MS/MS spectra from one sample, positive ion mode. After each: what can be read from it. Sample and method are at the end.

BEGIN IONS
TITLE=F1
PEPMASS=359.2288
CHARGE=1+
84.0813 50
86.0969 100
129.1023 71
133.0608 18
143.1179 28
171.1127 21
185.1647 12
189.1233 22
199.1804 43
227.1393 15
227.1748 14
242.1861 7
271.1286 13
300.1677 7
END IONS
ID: Likely formula C16H30N4O5 ([M+H]+, ion C16H31N4O5+). Class: Polypeptides. RT = 2.1 min.
Annotated peaks: 84.0813 = C5H10N+; 86.0969 = C5H12N+; 129.1023 = C6H13N2O+; 133.0608 = C4H9N2O3+; 143.1179 = C7H15N2O+; 171.1127 = C8H15N2O2+; 185.1647 = C10H21N2O+; 189.1233 = C8H17N2O3+; 199.1804 = C11H23N2O+; 227.1393 = C11H19N2O3+; 227.1748 = C12H23N2O2+; 242.1861 = C12H24N3O2+; 271.1286 = C12H19N2O5+ (C4H12N2 lost)

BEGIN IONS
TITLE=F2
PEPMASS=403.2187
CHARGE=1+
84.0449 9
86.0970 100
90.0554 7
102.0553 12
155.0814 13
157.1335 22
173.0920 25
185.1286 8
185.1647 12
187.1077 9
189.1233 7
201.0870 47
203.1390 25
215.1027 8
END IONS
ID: Likely formula C17H30N4O7 ([M+H]+, ion C17H31N4O7+). Class: Polypeptides. RT = 2.3 min.
Annotated peaks: 84.0449 = C4H6NO+; 86.0970 = C5H12N+; 90.0554 = C3H8NO2+; 102.0553 = C4H8NO2+; 155.0814 = C7H11N2O2+; 157.1335 = C8H17N2O+; 173.0920 = C7H13N2O3+; 185.1286 = C9H17N2O2+; 185.1647 = C10H21N2O+; 187.1077 = C8H15N2O3+; 189.1233 = C8H17N2O3+; 201.0870 = C8H13N2O4+; 203.1390 = C9H19N2O3+; 215.1027 = C9H15N2O4+

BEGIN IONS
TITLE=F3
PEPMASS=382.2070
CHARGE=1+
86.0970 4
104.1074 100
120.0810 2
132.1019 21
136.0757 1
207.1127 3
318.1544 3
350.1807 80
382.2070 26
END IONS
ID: Level 4: C16H32NO9+. RT = 2.3 min.
Annotated peaks: 350.1807 = C15H28NO8+ (CH4O lost); 382.2070 = C16H32NO9+ precursor

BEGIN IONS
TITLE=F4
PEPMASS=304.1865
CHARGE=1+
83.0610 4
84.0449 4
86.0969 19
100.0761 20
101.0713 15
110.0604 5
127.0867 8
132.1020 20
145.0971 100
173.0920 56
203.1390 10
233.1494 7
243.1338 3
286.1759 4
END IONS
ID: Likely formula C13H25N3O5 ([M+H]+, ion C13H26N3O5+). Class: Polypeptides. RT = 2.4 min.
Annotated peaks: 83.0610 = C4H7N2+; 84.0449 = C4H6NO+; 86.0969 = C5H12N+; 100.0761 = C5H10NO+; 101.0713 = C4H9N2O+; 110.0604 = C6H8NO+; 127.0867 = C6H11N2O+; 132.1020 = C6H14NO2+; 173.0920 = C7H13N2O3+; 203.1390 = C9H19N2O3+; 233.1494 = C10H21N2O4+ (C3H5NO lost)
Ranked candidates for C13H25N3O5 [M+H]+: Ala-Thr-Leu, CC(C)CC(NC(=O)C(NC(=O)C(C)N)C(C)O)C(=O)O, p=0.11; Thr-Ala-Leu, CC(C)CC(NC(=O)C(C)NC(=O)C(N)C(C)O)C(=O)O, p=0.06; Ala-Thr-Ile, CCC(C)C(NC(=O)C(NC(=O)C(C)N)C(C)O)C(=O)O, p=0.04; none of these, p=0.79

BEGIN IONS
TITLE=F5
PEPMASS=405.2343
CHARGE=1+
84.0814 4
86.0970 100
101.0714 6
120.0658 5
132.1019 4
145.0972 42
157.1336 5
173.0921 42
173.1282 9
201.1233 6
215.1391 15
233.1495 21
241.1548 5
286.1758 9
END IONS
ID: Likely formula C17H32N4O7 ([M+H]+, ion C17H33N4O7+). RT = 2.1 min.
Annotated peaks: 84.0814 = C5H10N+; 86.0970 = C5H12N+; 101.0714 = C4H9N2O+; 120.0658 = C4H10NO3+; 157.1336 = C8H17N2O+; 173.0921 = C7H13N2O3+; 173.1282 = C8H17N2O2+; 201.1233 = C9H17N2O3+; 215.1391 = C10H19N2O3+; 233.1495 = C10H21N2O4+; 241.1548 = C12H21N2O3+; 286.1758 = C13H24N3O4+

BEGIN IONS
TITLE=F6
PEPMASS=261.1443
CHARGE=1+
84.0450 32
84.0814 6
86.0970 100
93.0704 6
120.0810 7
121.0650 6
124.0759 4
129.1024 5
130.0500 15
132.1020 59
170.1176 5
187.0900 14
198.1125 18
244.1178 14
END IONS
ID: C11H20N2O5, seen as [M+H]+. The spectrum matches gamma-Glutamylleucine, CC(C)CC(NC(=O)CCC(N)C(=O)O)C(=O)O (MSI level 2). No standard was run, so an isomer is possible. Class: Organic acids and derivatives / Carboxylic acids and derivatives. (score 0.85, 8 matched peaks). RT = 2.4 min.
Annotated peaks: 84.0450 = C4H6NO+; 86.0970 = C5H12N+; 130.0500 = C5H8NO3+; 132.1020 = C6H14NO2+; 170.1176 = C9H16NO2+ (C2H5NO3 lost); 198.1125 = C10H16NO3+ (CH5NO2 lost); 244.1178 = C11H18NO5+ (NH3 lost)

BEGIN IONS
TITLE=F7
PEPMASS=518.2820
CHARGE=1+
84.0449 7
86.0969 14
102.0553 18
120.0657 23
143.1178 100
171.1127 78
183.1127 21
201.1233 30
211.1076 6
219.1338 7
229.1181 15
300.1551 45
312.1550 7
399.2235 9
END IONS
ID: Likely formula C22H39N5O9 ([M+H]+, ion C22H40N5O9+). Class: Carboxylic acids and derivatives. RT = 2.4 min.
Annotated peaks: 84.0449 = C4H6NO+; 86.0969 = C5H12N+; 102.0553 = C4H8NO2+; 120.0657 = C4H10NO3+; 143.1178 = C7H15N2O+; 171.1127 = C8H15N2O2+; 183.1127 = C9H15N2O2+; 201.1233 = C9H17N2O3+; 211.1076 = C10H15N2O3+; 219.1338 = C9H19N2O4+; 229.1181 = C10H17N2O4+; 300.1551 = C13H22N3O5+; 312.1550 = C14H22N3O5+; 399.2235 = C18H31N4O6+

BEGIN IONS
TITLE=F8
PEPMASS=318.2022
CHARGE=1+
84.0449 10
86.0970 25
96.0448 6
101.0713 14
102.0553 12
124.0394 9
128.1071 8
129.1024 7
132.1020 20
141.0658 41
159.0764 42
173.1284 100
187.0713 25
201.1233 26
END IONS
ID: Likely formula C14H27N3O5 ([M+H]+, ion C14H28N3O5+). Class: Polypeptides. RT = 2.2 min.
Annotated peaks: 84.0449 = C4H6NO+; 86.0970 = C5H12N+; 96.0448 = C5H6NO+; 101.0713 = C4H9N2O+; 102.0553 = C4H8NO2+; 124.0394 = C6H6NO2+; 128.1071 = C7H14NO+; 129.1024 = C6H13N2O+; 132.1020 = C6H14NO2+; 141.0658 = C6H9N2O2+; 159.0764 = C6H11N2O3+; 173.1284 = C8H17N2O2+; 187.0713 = C7H11N2O4+; 201.1233 = C9H17N2O3+
Ranked candidates for C14H27N3O5 [M+H]+: Thr-Val-Val, CC(C)C(NC(=O)C(NC(=O)C(N)C(C)O)C(C)C)C(=O)O, p=0.15; Ser-Leu-Val, CC(C)CC(NC(=O)C(N)CO)C(=O)NC(C(=O)O)C(C)C, p=0.03; none of these, p=0.82

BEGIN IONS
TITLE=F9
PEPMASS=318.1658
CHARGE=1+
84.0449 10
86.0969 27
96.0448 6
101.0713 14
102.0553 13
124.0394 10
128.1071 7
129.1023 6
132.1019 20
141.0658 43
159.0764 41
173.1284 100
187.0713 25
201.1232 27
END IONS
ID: Likely formula C13H23N3O6 ([M+H]+, ion C13H24N3O6+). RT = 2.2 min.
Annotated peaks: 84.0449 = C4H6NO+; 86.0969 = C5H12N+; 96.0448 = C5H6NO+; 101.0713 = C4H9N2O+; 102.0553 = C4H8NO2+; 124.0394 = C6H6NO2+; 128.1071 = C7H14NO+; 129.1023 = C6H13N2O+; 132.1019 = C6H14NO2+; 141.0658 = C6H9N2O2+; 159.0764 = C6H11N2O3+; 173.1284 = C8H17N2O2+; 187.0713 = C7H11N2O4+; 201.1232 = C9H17N2O3+

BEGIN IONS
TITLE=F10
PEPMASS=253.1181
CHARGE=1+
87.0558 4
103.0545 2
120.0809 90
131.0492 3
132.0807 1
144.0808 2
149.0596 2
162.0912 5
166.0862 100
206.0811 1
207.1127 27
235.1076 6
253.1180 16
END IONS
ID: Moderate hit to Ser-phe, NC(CO)C(=O)NC(Cc1ccccc1)C(=O)O; C12H16N2O4 as [M+H]+. The formula is firmer than the structure. Compound class: Carboxylic acids and derivatives. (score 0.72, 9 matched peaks). RT = 2.2 min.
Annotated peaks: 87.0558 = C3H7N2O+; 120.0809 = C8H10N+; 131.0492 = C9H7O+; 144.0808 = C10H10N+; 149.0596 = C9H9O2+; 162.0912 = C10H12NO+ (C2H5NO3 lost); 166.0862 = C9H12NO2+ (C3H5NO2 lost); 207.1127 = C11H15N2O2+ (CH2O2 lost); 235.1076 = C12H15N2O3+ (H2O lost); 253.1180 = C12H17N2O4+ precursor

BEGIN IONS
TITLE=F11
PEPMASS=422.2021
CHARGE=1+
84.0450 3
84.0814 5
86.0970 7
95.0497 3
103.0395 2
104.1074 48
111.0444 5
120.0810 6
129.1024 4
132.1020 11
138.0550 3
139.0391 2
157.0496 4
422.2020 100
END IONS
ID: Tentative composition C18H32NO10+. RT = 2.2 min.
Annotated peaks: 84.0450 = C4H6NO+; 84.0814 = C5H10N+; 86.0970 = C5H12N+; 95.0497 = C6H7O+; 103.0395 = C4H7O3+; 104.1074 = C5H14NO+; 111.0444 = C6H7O2+; 120.0810 = C8H10N+; 132.1020 = C6H14NO2+; 138.0550 = C7H8NO2+; 139.0391 = C7H7O3+; 157.0496 = C7H9O4+; 422.2020 = C18H32NO10+ precursor

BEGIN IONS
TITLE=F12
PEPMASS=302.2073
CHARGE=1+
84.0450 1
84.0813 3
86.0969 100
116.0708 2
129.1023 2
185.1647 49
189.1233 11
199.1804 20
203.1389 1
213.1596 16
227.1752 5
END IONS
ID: Likely formula C14H27N3O4 ([M+H]+, ion C14H28N3O4+). Class: Polypeptides. RT = 2.3 min.
Annotated peaks: 86.0969 = C5H12N+; 185.1647 = C10H21N2O+; 189.1233 = C8H17N2O3+; 199.1804 = C11H23N2O+; 213.1596 = C11H21N2O2+ (C3H7NO2 lost); 227.1752 = C12H23N2O2+ (C2H5NO2 lost)

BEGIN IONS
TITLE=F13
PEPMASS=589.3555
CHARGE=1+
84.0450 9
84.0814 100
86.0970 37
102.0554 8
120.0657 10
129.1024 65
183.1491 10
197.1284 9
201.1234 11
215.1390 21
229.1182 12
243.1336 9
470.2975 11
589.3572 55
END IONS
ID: Likely formula C26H48N6O9 ([M+H]+, ion C26H49N6O9+). Class: Carboxylic acids and derivatives. RT = 2.4 min.
Annotated peaks: 84.0450 = C4H6NO+; 84.0814 = C5H10N+; 86.0970 = C5H12N+; 102.0554 = C4H8NO2+; 120.0657 = C4H10NO3+; 129.1024 = C6H13N2O+; 183.1491 = C10H19N2O+; 197.1284 = C10H17N2O2+; 201.1234 = C9H17N2O3+; 215.1390 = C10H19N2O3+; 229.1182 = C10H17N2O4+; 243.1336 = C11H19N2O4+; 470.2975 = C22H40N5O6+; 589.3572 = C26H49N6O9+ precursor

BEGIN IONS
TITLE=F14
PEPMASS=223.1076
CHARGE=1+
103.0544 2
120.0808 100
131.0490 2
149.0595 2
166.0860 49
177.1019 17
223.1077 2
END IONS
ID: [M+H]+, C11H14N2O3, NCC(=O)NC(Cc1ccccc1)C(=O)O, Glycyl-L-phenylalanine [level 2] Isomers are not excluded. (Organic acids and derivatives > Carboxylic acids and derivatives). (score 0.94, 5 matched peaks). RT = 2.3 min.
Annotated peaks: 103.0544 = C8H7+; 120.0808 = C8H10N+ phenylalanine immonium; 131.0490 = C9H7O+ (C2H8N2O2 lost); 149.0595 = C9H9O2+ (C2H6N2O lost); 166.0860 = C9H12NO2+ (C2H3NO lost); 177.1019 = C10H13N2O+ (CH2O2 lost); 223.1077 = C11H15N2O3+ precursor

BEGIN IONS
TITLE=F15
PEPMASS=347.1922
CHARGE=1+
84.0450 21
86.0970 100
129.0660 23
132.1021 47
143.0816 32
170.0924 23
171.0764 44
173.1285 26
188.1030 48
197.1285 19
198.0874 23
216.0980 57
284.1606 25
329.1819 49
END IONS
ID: Likely formula C14H26N4O6 ([M+H]+, ion C14H27N4O6+). RT = 2.0 min.
Annotated peaks: 84.0450 = C4H6NO+; 86.0970 = C5H12N+; 129.0660 = C5H9N2O2+; 132.1021 = C6H14NO2+; 143.0816 = C6H11N2O2+; 170.0924 = C7H12N3O2+; 171.0764 = C7H11N2O3+; 173.1285 = C8H17N2O2+; 188.1030 = C7H14N3O3+; 197.1285 = C10H17N2O2+; 198.0874 = C8H12N3O3+; 216.0980 = C8H14N3O4+; 284.1606 = C13H22N3O4+ (CH5NO2 lost); 329.1819 = C14H25N4O5+ (H2O lost)
Ranked candidates for C14H26N4O6 [M+H]+: Asn-Thr-Leu, CC(C)CC(NC(=O)C(NC(=O)C(N)CC(N)=O)C(C)O)C(=O)O, p=0.13; Asn-Thr-Ile, CCC(C)C(NC(=O)C(NC(=O)C(N)CC(N)=O)C(C)O)C(=O)O, p=0.06; none of these, p=0.81

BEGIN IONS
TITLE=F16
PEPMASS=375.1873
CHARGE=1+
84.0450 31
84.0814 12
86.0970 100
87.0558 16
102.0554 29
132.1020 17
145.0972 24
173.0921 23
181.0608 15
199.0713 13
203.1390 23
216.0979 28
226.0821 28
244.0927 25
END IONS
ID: Likely formula C15H26N4O7 ([M+H]+, ion C15H27N4O7+). RT = 2.2 min.
Annotated peaks: 84.0450 = C4H6NO+; 84.0814 = C5H10N+; 86.0970 = C5H12N+; 87.0558 = C3H7N2O+; 102.0554 = C4H8NO2+; 132.1020 = C6H14NO2+; 173.0921 = C7H13N2O3+; 181.0608 = C8H9N2O3+; 199.0713 = C8H11N2O4+; 203.1390 = C9H19N2O3+; 216.0979 = C8H14N3O4+; 226.0821 = C9H12N3O4+; 244.0927 = C9H14N3O5+
Ranked candidates for C15H26N4O7 [M+H]+: Asn-Glu-Ile, CCC(C)C(NC(=O)C(CCC(=O)O)NC(=O)C(N)CC(N)=O)C(=O)O, p=0.09; Asn-Glu-Leu, CC(C)CC(NC(=O)C(CCC(=O)O)NC(=O)C(N)CC(N)=O)C(=O)O, p=0.06; none of these, p=0.85

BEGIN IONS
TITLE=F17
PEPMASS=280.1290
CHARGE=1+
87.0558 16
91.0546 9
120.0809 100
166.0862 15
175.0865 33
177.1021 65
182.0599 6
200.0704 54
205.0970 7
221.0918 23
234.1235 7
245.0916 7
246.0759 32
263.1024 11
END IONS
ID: asparaginyl-phenylalanine, C13H17N3O4, [M+H]+, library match (level 2). SMILES c1cccc(CC(NC(=O)C(N)CC(N)=O)C(=O)O)c1. Compound class: Carboxylic acids and derivatives. RT = 2.2 min.
Annotated peaks: 87.0558 = C3H7N2O+; 91.0546 = C7H7+ benzyl/tropylium; 120.0809 = C8H10N+ phenylalanine immonium; 166.0862 = C9H12NO2+; 175.0865 = C10H11N2O+; 177.1021 = C10H13N2O+; 182.0599 = C12H8NO+ (CH10N2O3 lost); 200.0704 = C12H10NO2+ (CH8N2O2 lost); 221.0918 = C11H13N2O3+ (C2H5NO lost); 234.1235 = C12H16N3O2+ (CH2O2 lost); 245.0916 = C13H13N2O3+ (H2O + NH3 lost); 263.1024 = C13H15N2O4+ (NH3 lost)

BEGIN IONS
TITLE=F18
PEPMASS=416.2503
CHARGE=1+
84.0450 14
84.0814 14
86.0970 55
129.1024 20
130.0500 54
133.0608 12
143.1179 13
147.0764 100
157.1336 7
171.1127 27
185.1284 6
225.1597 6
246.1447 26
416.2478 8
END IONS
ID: Likely formula C18H33N5O6 ([M+H]+, ion C18H34N5O6+). RT = 2.4 min.
Annotated peaks: 84.0450 = C4H6NO+; 84.0814 = C5H10N+; 86.0970 = C5H12N+; 129.1024 = C6H13N2O+; 130.0500 = C5H8NO3+; 133.0608 = C4H9N2O3+; 143.1179 = C7H15N2O+; 147.0764 = C5H11N2O3+; 157.1336 = C8H17N2O+; 171.1127 = C8H15N2O2+; 185.1284 = C9H17N2O2+; 225.1597 = C12H21N2O2+; 246.1447 = C10H20N3O4+; 416.2478 = C18H34N5O6+ precursor

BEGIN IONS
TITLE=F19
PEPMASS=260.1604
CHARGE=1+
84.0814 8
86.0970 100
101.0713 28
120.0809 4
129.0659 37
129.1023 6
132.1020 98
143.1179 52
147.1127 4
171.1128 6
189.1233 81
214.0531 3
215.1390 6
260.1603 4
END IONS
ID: Likely formula C11H21N3O4 ([M+H]+, ion C11H22N3O4+). Class: Polypeptides. RT = 2.3 min.
Annotated peaks: 84.0814 = C5H10N+; 86.0970 = C5H12N+; 101.0713 = C4H9N2O+; 129.0659 = C5H9N2O2+; 129.1023 = C6H13N2O+; 132.1020 = C6H14NO2+; 143.1179 = C7H15N2O+; 171.1128 = C8H15N2O2+ (C3H7NO2 lost); 189.1233 = C8H17N2O3+ (C3H5NO lost); 215.1390 = C10H19N2O3+ (CH3NO lost); 260.1603 = C11H22N3O4+ precursor
Ranked candidates for C11H21N3O4 [M+H]+: Ala-Gly-Leu, CC(C)CC(NC(=O)CNC(=O)C(C)N)C(=O)O, p=0.45; Ala-Gly-Ile, CCC(C)C(NC(=O)CNC(=O)C(C)N)C(=O)O, p=0.07; none of these, p=0.48

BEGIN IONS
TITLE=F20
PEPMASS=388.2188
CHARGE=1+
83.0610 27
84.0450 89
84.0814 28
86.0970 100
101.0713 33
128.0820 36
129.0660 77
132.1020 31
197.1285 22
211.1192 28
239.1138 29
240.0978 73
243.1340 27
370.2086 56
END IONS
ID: Likely formula C16H29N5O6 ([M+H]+, ion C16H30N5O6+). RT = 2.1 min.
Annotated peaks: 83.0610 = C4H7N2+; 84.0450 = C4H6NO+; 84.0814 = C5H10N+; 86.0970 = C5H12N+; 101.0713 = C4H9N2O+; 128.0820 = C5H10N3O+; 129.0660 = C5H9N2O2+; 132.1020 = C6H14NO2+; 197.1285 = C10H17N2O2+; 211.1192 = C9H15N4O2+; 239.1138 = C10H15N4O3+; 240.0978 = C10H14N3O4+; 243.1340 = C11H19N2O4+; 370.2086 = C16H28N5O5+ (H2O lost)

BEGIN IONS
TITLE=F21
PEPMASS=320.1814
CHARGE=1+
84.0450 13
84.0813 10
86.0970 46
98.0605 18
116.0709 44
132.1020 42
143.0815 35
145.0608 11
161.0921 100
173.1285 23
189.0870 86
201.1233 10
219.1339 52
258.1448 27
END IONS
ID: Likely formula C13H25N3O6 ([M+H]+, ion C13H26N3O6+). Class: Polypeptides. RT = 2.3 min.
Annotated peaks: 84.0450 = C4H6NO+; 84.0813 = C5H10N+; 86.0970 = C5H12N+; 98.0605 = C5H8NO+; 116.0709 = C5H10NO2+; 132.1020 = C6H14NO2+; 143.0815 = C6H11N2O2+; 145.0608 = C5H9N2O3+; 161.0921 = C6H13N2O3+; 173.1285 = C8H17N2O2+; 189.0870 = C7H13N2O4+; 201.1233 = C9H17N2O3+; 219.1339 = C9H19N2O4+; 258.1448 = C11H20N3O4+ (C2H6O2 lost)

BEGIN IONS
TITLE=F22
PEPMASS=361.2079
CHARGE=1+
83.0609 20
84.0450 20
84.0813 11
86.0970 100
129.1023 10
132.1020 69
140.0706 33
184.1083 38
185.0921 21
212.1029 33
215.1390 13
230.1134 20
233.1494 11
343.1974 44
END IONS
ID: Likely formula C15H28N4O6 ([M+H]+, ion C15H29N4O6+). RT = 2.3 min.
Annotated peaks: 83.0609 = C4H7N2+; 84.0450 = C4H6NO+; 84.0813 = C5H10N+; 86.0970 = C5H12N+; 129.1023 = C6H13N2O+; 132.1020 = C6H14NO2+; 140.0706 = C7H10NO2+; 184.1083 = C8H14N3O2+; 185.0921 = C8H13N2O3+; 212.1029 = C9H14N3O3+; 215.1390 = C10H19N2O3+; 230.1134 = C9H16N3O4+; 233.1494 = C10H21N2O4+; 343.1974 = C15H27N4O5+ (H2O lost)

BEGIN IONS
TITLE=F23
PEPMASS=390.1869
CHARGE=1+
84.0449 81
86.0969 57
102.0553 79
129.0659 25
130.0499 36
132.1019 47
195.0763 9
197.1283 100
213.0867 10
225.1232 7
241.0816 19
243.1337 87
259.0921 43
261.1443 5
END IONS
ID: Likely formula C16H27N3O8 ([M+H]+, ion C16H28N3O8+). RT = 2.4 min.
Annotated peaks: 84.0449 = C4H6NO+; 86.0969 = C5H12N+; 102.0553 = C4H8NO2+; 129.0659 = C5H9N2O2+; 130.0499 = C5H8NO3+; 132.1019 = C6H14NO2+; 195.0763 = C9H11N2O3+; 197.1283 = C10H17N2O2+; 213.0867 = C9H13N2O4+; 225.1232 = C11H17N2O3+; 241.0816 = C10H13N2O5+; 243.1337 = C11H19N2O4+; 259.0921 = C10H15N2O6+; 261.1443 = C11H21N2O5+

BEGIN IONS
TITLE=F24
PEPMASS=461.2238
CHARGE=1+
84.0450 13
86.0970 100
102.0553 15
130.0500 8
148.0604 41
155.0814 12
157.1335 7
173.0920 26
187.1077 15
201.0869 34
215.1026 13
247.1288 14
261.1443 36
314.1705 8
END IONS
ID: Likely formula C19H32N4O9 ([M+H]+, ion C19H33N4O9+). Class: Polypeptides. RT = 2.2 min.
Annotated peaks: 84.0450 = C4H6NO+; 86.0970 = C5H12N+; 102.0553 = C4H8NO2+; 130.0500 = C5H8NO3+; 148.0604 = C5H10NO4+; 155.0814 = C7H11N2O2+; 157.1335 = C8H17N2O+; 173.0920 = C7H13N2O3+; 187.1077 = C8H15N2O3+; 201.0869 = C8H13N2O4+; 215.1026 = C9H15N2O4+; 247.1288 = C10H19N2O5+; 261.1443 = C11H21N2O5+

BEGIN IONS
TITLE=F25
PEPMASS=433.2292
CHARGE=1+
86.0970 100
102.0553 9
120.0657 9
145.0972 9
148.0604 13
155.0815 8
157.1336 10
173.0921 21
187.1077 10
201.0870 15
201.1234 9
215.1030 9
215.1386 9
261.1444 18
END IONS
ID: Likely formula C18H32N4O8 ([M+H]+, ion C18H33N4O8+). RT = 2.1 min.
Annotated peaks: 86.0970 = C5H12N+; 102.0553 = C4H8NO2+; 120.0657 = C4H10NO3+; 148.0604 = C5H10NO4+; 155.0815 = C7H11N2O2+; 157.1336 = C8H17N2O+; 173.0921 = C7H13N2O3+; 187.1077 = C8H15N2O3+; 201.0870 = C8H13N2O4+; 201.1234 = C9H17N2O3+; 215.1030 = C9H15N2O4+; 215.1386 = C10H19N2O3+; 261.1444 = C11H21N2O5+

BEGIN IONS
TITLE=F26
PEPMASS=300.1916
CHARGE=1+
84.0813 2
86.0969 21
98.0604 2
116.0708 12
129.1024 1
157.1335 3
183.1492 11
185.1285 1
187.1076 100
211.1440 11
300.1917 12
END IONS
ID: Likely formula C14H25N3O4 ([M+H]+, ion C14H26N3O4+). RT = 2.1 min.
Annotated peaks: 86.0969 = C5H12N+; 116.0708 = C5H10NO2+; 183.1492 = C10H19N2O+; 187.1076 = C8H15N2O3+; 211.1440 = C11H19N2O2+ (C3H7NO2 lost); 300.1917 = C14H26N3O4+ precursor

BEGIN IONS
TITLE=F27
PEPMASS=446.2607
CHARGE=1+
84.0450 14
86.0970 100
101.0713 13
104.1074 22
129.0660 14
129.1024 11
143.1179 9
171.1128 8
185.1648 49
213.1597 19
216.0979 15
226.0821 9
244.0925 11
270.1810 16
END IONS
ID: Likely formula C19H35N5O7 ([M+H]+, ion C19H36N5O7+). Class: Polypeptides. RT = 2.0 min.
Annotated peaks: 84.0450 = C4H6NO+; 86.0970 = C5H12N+; 101.0713 = C4H9N2O+; 104.1074 = C5H14NO+; 129.0660 = C5H9N2O2+; 129.1024 = C6H13N2O+; 143.1179 = C7H15N2O+; 171.1128 = C8H15N2O2+; 185.1648 = C10H21N2O+; 213.1597 = C11H21N2O2+; 216.0979 = C8H14N3O4+; 226.0821 = C9H12N3O4+; 244.0925 = C9H14N3O5+; 270.1810 = C13H24N3O3+

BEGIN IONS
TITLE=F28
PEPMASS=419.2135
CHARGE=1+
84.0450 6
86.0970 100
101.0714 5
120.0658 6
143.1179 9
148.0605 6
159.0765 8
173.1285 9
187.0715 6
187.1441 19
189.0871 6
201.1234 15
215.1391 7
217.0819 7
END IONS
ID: Likely formula C17H30N4O8 ([M+H]+, ion C17H31N4O8+). RT = 2.0 min.
Annotated peaks: 84.0450 = C4H6NO+; 86.0970 = C5H12N+; 101.0714 = C4H9N2O+; 120.0658 = C4H10NO3+; 143.1179 = C7H15N2O+; 148.0605 = C5H10NO4+; 159.0765 = C6H11N2O3+; 173.1285 = C8H17N2O2+; 187.0715 = C7H11N2O4+; 187.1441 = C9H19N2O2+; 189.0871 = C7H13N2O4+; 201.1234 = C9H17N2O3+; 215.1391 = C10H19N2O3+; 217.0819 = C8H13N2O5+

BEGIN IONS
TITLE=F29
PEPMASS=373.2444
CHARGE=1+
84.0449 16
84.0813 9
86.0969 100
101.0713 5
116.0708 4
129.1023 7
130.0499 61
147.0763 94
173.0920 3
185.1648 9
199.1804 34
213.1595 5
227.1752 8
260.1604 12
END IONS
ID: Likely formula C17H32N4O5 ([M+H]+, ion C17H33N4O5+). RT = 2.3 min.
Annotated peaks: 84.0449 = C4H6NO+; 84.0813 = C5H10N+; 86.0969 = C5H12N+; 101.0713 = C4H9N2O+; 116.0708 = C5H10NO2+; 129.1023 = C6H13N2O+; 130.0499 = C5H8NO3+; 147.0763 = C5H11N2O3+; 185.1648 = C10H21N2O+; 199.1804 = C11H23N2O+; 213.1595 = C11H21N2O2+; 227.1752 = C12H23N2O2+; 260.1604 = C11H22N3O4+

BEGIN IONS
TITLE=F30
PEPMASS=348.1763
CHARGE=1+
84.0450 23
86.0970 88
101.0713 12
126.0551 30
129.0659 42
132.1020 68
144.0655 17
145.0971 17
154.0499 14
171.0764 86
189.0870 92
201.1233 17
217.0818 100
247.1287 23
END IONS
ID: Likely formula C14H25N3O7 ([M+H]+, ion C14H26N3O7+). RT = 2.4 min.
Annotated peaks: 84.0450 = C4H6NO+; 86.0970 = C5H12N+; 101.0713 = C4H9N2O+; 126.0551 = C6H8NO2+; 129.0659 = C5H9N2O2+; 132.1020 = C6H14NO2+; 144.0655 = C6H10NO3+; 154.0499 = C7H8NO3+; 171.0764 = C7H11N2O3+; 189.0870 = C7H13N2O4+; 201.1233 = C9H17N2O3+; 217.0818 = C8H13N2O5+; 247.1287 = C10H19N2O5+

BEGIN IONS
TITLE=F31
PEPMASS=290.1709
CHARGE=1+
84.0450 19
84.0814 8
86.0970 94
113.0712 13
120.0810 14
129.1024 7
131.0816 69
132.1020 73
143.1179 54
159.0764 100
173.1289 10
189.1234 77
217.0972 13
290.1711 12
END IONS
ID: Likely formula C12H23N3O5 ([M+H]+, ion C12H24N3O5+). Class: Carboxylic acids and derivatives. RT = 2.4 min.
Annotated peaks: 84.0450 = C4H6NO+; 84.0814 = C5H10N+; 86.0970 = C5H12N+; 113.0712 = C5H9N2O+; 120.0810 = C8H10N+; 129.1024 = C6H13N2O+; 132.1020 = C6H14NO2+; 143.1179 = C7H15N2O+; 159.0764 = C6H11N2O3+; 173.1289 = C8H17N2O2+; 189.1234 = C8H17N2O3+; 290.1711 = C12H24N3O5+ precursor
Ranked candidates for C12H23N3O5 [M+H]+: Thr-Gly-Leu, CC(C)CC(NC(=O)CNC(=O)C(N)C(C)O)C(=O)O, p=0.06; Thr-Gly-Ile, CCC(C)C(NC(=O)CNC(=O)C(N)C(C)O)C(=O)O, p=0.04; none of these, p=0.90

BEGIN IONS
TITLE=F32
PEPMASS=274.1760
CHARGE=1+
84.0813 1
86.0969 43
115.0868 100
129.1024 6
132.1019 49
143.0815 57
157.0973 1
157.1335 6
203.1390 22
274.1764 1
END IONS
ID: Likely formula C12H23N3O4 ([M+H]+, ion C12H24N3O4+). RT = 2.3 min.
Annotated peaks: 86.0969 = C5H12N+; 115.0868 = C5H11N2O+; 129.1024 = C6H13N2O+; 132.1019 = C6H14NO2+; 143.0815 = C6H11N2O2+; 157.1335 = C8H17N2O+; 203.1390 = C9H19N2O3+ (C3H5NO lost); 274.1764 = C12H24N3O4+ precursor
Ranked candidates for C12H23N3O4 [M+H]+: Ala-Ala-Leu, CC(C)CC(NC(=O)C(C)NC(=O)C(C)N)C(=O)O, p=0.19; Ala-Ala-Ile, CCC(C)C(NC(=O)C(C)NC(=O)C(C)N)C(=O)O, p=0.14; none of these, p=0.67

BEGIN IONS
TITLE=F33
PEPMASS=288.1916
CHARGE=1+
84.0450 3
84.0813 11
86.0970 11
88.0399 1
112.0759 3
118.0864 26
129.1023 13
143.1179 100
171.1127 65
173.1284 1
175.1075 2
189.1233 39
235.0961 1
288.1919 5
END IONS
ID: Likely formula C13H25N3O4 ([M+H]+, ion C13H26N3O4+). RT = 2.4 min.
Annotated peaks: 84.0813 = C5H10N+; 86.0970 = C5H12N+; 118.0864 = C5H12NO2+; 129.1023 = C6H13N2O+; 143.1179 = C7H15N2O+; 171.1127 = C8H15N2O2+; 189.1233 = C8H17N2O3+ (C5H9NO lost); 288.1919 = C13H26N3O4+ precursor
Ranked candidates for C13H25N3O4 [M+H]+: Gly-Ile-Val, CCC(C)C(NC(=O)CN)C(=O)NC(C(=O)O)C(C)C, p=0.23; Gly-Leu-Val, CC(C)CC(NC(=O)CN)C(=O)NC(C(=O)O)C(C)C, p=0.07; none of these, p=0.70

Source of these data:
Source given for the study: environmental samples
Acquired on: Q Exactive
Run details: setting: sea foam; extract: PPL solid-phase extraction; method: positive mode; material: seawater dissolved organic matter
Study: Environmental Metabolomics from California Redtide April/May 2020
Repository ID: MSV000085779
